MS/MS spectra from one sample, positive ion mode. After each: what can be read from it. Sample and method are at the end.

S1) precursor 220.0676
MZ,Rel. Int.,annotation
127.0334,45,
139.0351,999,C8H5F2+ (C3H3N3 lost)
140.0398,70,
147.0348,93,C8H4FN2+ (C3H4FN lost)
151.0339,425,C9H5F2+ (C2H3N3 lost)
164.0439,47,
166.0488,85,
173.0506,137,C10H6FN2+ (CH2FN lost)
200.0607,159,C11H7FN3+ (HF lost)
220.0674,290,precursor
What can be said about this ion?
Composition C11H8F2N3+; not identified further. tR 3.0 min.

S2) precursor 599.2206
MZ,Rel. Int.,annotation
100.0763,67,C5H10NO+
196.0953,83,C10H14NO3+
222.0898,310,C15H12NO+
240.1211,322,C12H18NO4+
283.1424,285,C17H19N2O2+
284.1411,59,C21H18N+
285.1227,83,C16H17N2O3+
423.1912,999,C24H27N2O5+
424.1924,261,
425.2015,60,
599.2214,189,precursor
What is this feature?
C30H35N2O11+; most likely C30H34N2O11 as [M+H]+. No structure assigned. tR 3.6 min.
Chance of each structure for C30H34N2O11 [M+H]+: COc1cc(OC2OC(C(=O)O)C(O)C(O)C2O)ccc1OCCNCC(O)COc1cccc2[nH]c3ccccc3c12 (in silico): 5%; COc1ccc(OC2OC(C(=O)O)C(O)C(O)C2O)cc1OCCNCC(O)COc1cccc2[nH]c3ccccc3c12 (in silico): 3%; COc1ccc(O)cc1OCCNCC(COc1cccc2[nH]c3ccccc3c12)OC1OC(C(=O)O)C(O)C(O)C1O (in silico): 3%; other: 89%

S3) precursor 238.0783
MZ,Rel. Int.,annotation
121.0441,367,C8H6F+
122.0458,65,
127.0349,999,C7H5F2+
128.0386,78,
129.0438,131,C8H5N2+
141.0145,146,C7H3F2O+ (C4H7N3 lost)
141.0506,378,C8H7F2+ (C3H3N3O lost)
142.0544,41,
151.0354,479,C9H5F2+ (C2H5N3O lost)
156.0634,60,
169.0461,502,C9H7F2O+ (C2H3N3 lost)
170.0500,66,
238.0803,240,precursor
What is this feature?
Composition C11H10F2N3O+; not identified further. Likely class: Benzene and substituted derivatives. tR 3.0 min.

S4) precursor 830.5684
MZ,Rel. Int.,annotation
146.9811,514,C2H5NaO4P+
184.0730,999,
185.0773,71,
625.5204,137,
626.5188,45,C35H74NNaO4P+
645.4827,45,
647.4966,509,
648.5035,218,C37H72NNaO4P+
649.5165,74,
771.4913,329,C43H73NaO8P+ (C3H9N lost)
772.4899,100,C42H72NNaO8P+ (C4H10 lost)
773.4979,71,
830.5663,196,precursor
What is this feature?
Composition C46H82NNaO8P+; not identified further. Likely class: Glycerophospholipids. tR 12.2 min.

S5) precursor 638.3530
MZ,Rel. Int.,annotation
120.0801,75,C8H10N+
151.0751,999,C9H11O2+
152.0771,68,
175.0739,165,C11H11O2+
175.1145,158,
187.1121,62,C13H15O+
191.1051,173,C12H15O2+
217.0841,68,C13H13O3+
242.1827,85,
247.0936,84,
312.2415,128,C22H32O+•
324.2563,236,
369.2824,104,
387.2943,67,
388.2877,64,
437.1940,67,
462.3116,68,
478.3215,64,
Best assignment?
Composition C33H52NO11+; not identified further. tR 5.8 min.

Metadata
Sample origin: Homo sapiens
MS platform: maXis
Material: plasma
Study: S aureus infection biomarkers
Accession: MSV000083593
